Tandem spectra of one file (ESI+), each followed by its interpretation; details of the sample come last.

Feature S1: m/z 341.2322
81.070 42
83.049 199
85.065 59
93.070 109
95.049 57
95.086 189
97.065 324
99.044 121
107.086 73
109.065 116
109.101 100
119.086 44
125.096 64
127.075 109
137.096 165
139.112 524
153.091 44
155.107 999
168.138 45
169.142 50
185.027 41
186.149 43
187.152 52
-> Composition C19H33O5+; not identified further. Confidence 0.91. RT 9.4 min.
Assigned peaks: 155.107 = C9H15O2+ (C10H18O3 lost); 153.091 = C9H13O2+ (C10H20O3 lost); 139.112 = C9H15O+; 137.096 = C9H13O+; 127.075 = C7H11O2+; 125.096 = C8H13O+; 119.086 = C9H11+; 109.101 = C8H13+; 109.065 = C7H9O+; 107.086 = C8H11+; 99.044 = C5H7O2+; 97.065 = C6H9O+; 95.086 = C7H11+; 95.049 = C6H7O+; 93.070 = C7H9+; 85.065 = C5H9O+; 83.049 = C5H7O+; 81.070 = C6H9+

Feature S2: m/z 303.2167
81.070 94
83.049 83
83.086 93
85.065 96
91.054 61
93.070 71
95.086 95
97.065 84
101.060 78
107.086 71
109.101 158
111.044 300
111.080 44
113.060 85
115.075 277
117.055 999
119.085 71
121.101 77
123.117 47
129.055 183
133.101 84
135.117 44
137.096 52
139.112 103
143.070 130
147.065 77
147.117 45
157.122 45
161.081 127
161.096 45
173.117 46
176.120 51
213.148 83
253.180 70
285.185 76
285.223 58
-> Ion C16H31O5+, likely [M+H]+ of C16H30O5; structure open. Confidence 0.91. RT 9.6 min.
Assigned peaks: 253.180 = C15H25O3+ (CH6O2 lost); 213.148 = C12H21O3+ (C4H10O2 lost); 173.117 = C9H17O3+ (C7H14O2 lost); 161.096 = C11H13O+ (C5H18O4 lost); 161.081 = C7H13O4+ (C9H18O lost); 157.122 = C9H17O2+ (C7H14O3 lost); 147.117 = C11H15+ (C5H16O5 lost); 147.065 = C6H11O4+ (C10H20O lost); 143.070 = C7H11O3+ (C9H20O2 lost); 139.112 = C9H15O+ (C7H16O4 lost); 137.096 = C9H13O+ (C7H18O4 lost); 135.117 = C10H15+ (C6H16O5 lost); 133.101 = C10H13+ (C6H18O5 lost); 129.055 = C6H9O3+ (C10H22O2 lost); 123.117 = C9H15+ (C7H16O5 lost); 121.101 = C9H13+ (C7H18O5 lost); 119.085 = C9H11+ (C7H20O5 lost); 117.055 = C5H9O3+ (C11H22O2 lost); 115.075 = C6H11O2+ (C10H20O3 lost); 113.060 = C6H9O2+ (C10H22O3 lost); 111.080 = C7H11O+ (C9H20O4 lost); 111.044 = C6H7O2+ (C10H24O3 lost); 109.101 = C8H13+ (C8H18O5 lost); 107.086 = C8H11+ (C8H20O5 lost); 101.060 = C5H9O2+; 97.065 = C6H9O+; 95.086 = C7H11+; 93.070 = C7H9+; 91.054 = C7H7+; 85.065 = C5H9O+; 83.086 = C6H11+; 83.049 = C5H7O+; 81.070 = C6H9+

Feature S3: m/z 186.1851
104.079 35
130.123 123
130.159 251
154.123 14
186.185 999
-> Ion C11H24NO+, likely [M+H]+ of C11H23NO; structure open. Likely class: Carboxylic acids and derivatives. Confidence 0.99. RT 9.5 min.
Candidates for C11H23NO [M+H]+, with the chance of each: N,N-dibutylpropanamide, CCCCN(CCCC)C(=O)CC 20%; other 80%
Assigned peaks: 186.185 = precursor; 130.159 = C8H20N+ (C3H4O lost); 130.123 = C7H16NO+ (C4H8 lost)

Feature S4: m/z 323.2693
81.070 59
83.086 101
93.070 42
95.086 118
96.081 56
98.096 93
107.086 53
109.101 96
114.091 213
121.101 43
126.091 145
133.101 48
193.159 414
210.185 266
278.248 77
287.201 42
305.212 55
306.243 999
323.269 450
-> Composition C19H35N2O2+; not identified further. Confidence 0.96. RT 9.5 min.
Assigned peaks: 323.269 = precursor; 306.243 = C19H32NO2+ (NH3 lost); 278.248 = C18H32NO+ (CH3NO lost); 210.185 = C13H24NO+ (C6H11NO lost); 193.159 = C13H21O+ (C6H14N2O lost); 133.101 = C10H13+ (C9H22N2O2 lost); 126.091 = C7H12NO+ (C12H23NO lost); 121.101 = C9H13+; 114.091 = C6H12NO+; 109.101 = C8H13+; 107.086 = C8H11+; 98.096 = C6H12N+; 96.081 = C6H10N+; 95.086 = C7H11+; 93.070 = C7H9+; 83.086 = C6H11+; 81.070 = C6H9+

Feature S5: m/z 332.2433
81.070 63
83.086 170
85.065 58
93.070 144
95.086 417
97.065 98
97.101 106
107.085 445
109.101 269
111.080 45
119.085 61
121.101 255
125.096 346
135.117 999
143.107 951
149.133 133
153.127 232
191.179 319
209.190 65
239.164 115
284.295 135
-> Tentative composition C17H34NO5+. Confidence 0.84. RT 9.8 min.
Assigned peaks: 239.164 = C14H23O3+ (C3H11NO2 lost); 209.190 = C14H25O+ (C3H9NO4 lost); 191.179 = C14H23+ (C3H11NO5 lost); 153.127 = C10H17O+ (C7H17NO4 lost); 149.133 = C11H17+ (C6H17NO5 lost); 143.107 = C8H15O2+ (C9H19NO3 lost); 135.117 = C10H15+ (C7H19NO5 lost); 125.096 = C8H13O+; 121.101 = C9H13+; 119.085 = C9H11+; 111.080 = C7H11O+; 109.101 = C8H13+; 107.085 = C8H11+; 97.101 = C7H13+; 97.065 = C6H9O+; 95.086 = C7H11+; 93.070 = C7H9+; 85.065 = C5H9O+; 83.086 = C6H11+; 81.070 = C6H9+

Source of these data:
Source given for the study: environmental samples
Mass spectrometer: Q Exactive
Study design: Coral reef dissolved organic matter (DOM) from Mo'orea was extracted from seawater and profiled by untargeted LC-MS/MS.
Material: seawater DOM (PPL extract)
Setting: coral reef, Mo'orea
Method: Q Exactive LC-MS/MS, PPL extract
Project: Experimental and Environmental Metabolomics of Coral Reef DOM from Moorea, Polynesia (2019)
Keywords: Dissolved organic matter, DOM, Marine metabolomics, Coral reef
